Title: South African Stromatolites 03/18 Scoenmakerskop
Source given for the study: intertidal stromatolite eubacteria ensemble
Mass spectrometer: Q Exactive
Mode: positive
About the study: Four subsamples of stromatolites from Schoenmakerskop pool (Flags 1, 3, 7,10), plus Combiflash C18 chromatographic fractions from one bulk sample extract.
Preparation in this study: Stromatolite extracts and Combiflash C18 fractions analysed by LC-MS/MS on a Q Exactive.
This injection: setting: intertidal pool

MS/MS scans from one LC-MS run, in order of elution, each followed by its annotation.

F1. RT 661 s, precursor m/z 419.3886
#1 79.0545; 1
#2 81.0701; 1 C6H9+
#3 83.0861; 1
#4 85.1013; 2 C6H13+
#5 87.9771; 2
#6 91.9062; 1
#7 107.0856; 18 C8H11+
#8 109.1013; 11 C8H13+
#9 111.0807; 1
#10 121.1012; 1 C9H13+
#11 125.0962; 13 C8H13O+
#12 135.1165; 1 C10H15+
#13 139.1123; 1 C9H15O+
#14 141.0911; 1 C8H13O2+
#15 153.0911; 16 C9H13O2+
#16 167.1068; 6 C10H15O2+
#17 171.1013; 1
#18 181.1225; 4 C11H17O2+
#19 195.1381; 5 C12H19O2+
#20 209.1538; 5 C13H21O2+
#21 220.9525; 1
#22 223.1695; 3 C14H23O2+ (loss of C14H28)
#23 237.1850; 2 C15H25O2+ (loss of C13H26)
#24 237.9817; 1
#25 251.2009; 1 C16H27O2+ (loss of C12H24)
#26 265.2164; 1 C17H29O2+ (loss of C11H22)
#27 279.2325; 2 C18H31O2+ (loss of C10H20)
#28 293.2473; 1 C19H33O2+ (loss of C9H18)
#29 307.2640; 1 C20H35O2+ (loss of C8H16)
#30 335.2962; 1
#31 363.3263; 1 C24H43O2+ (loss of C4H8)
#32 419.3886; 100 precursor
Annotation?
Best ion formula, uncertain: C28H51O2+.

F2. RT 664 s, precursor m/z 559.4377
#1 77.0059; 5 C2H5OS+
#2 81.0701; 5 C6H9+
#3 83.0859; 4
#4 85.1014; 16 C6H13+
#5 91.9032; 3
#6 95.0854; 3
#7 97.1015; 9 C7H13+
#8 105.0007; 100 C3H5O2S+
#9 109.1017; 2
#10 111.1168; 5 C8H15+
#11 123.0111; 9 C3H7O3S+
#12 159.0125; 2
#13 301.2198; 2
#14 345.2096; 5 C18H33O4S+
#15 373.2419; 6 C20H37O4S+ (loss of C12H26O)
#16 447.3445; 2
Best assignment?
Best formula C32H62O5S as [M+H]+; not identified further.

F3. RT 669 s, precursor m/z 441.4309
#1 81.0701; 5 C6H9+
#2 83.0858; 64 C6H11+
#3 85.1014; 34 C6H13+
#4 87.9772; 4
#5 95.0854; 3
#6 97.1013; 100 C7H13+
#7 99.1169; 3
#8 111.1170; 63 C8H15+
#9 125.1328; 23 C9H17+
#10 139.1482; 4 C10H19+
#11 153.1637; 2
What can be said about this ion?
Ion formula C28H57O3+; adduct and structure open.
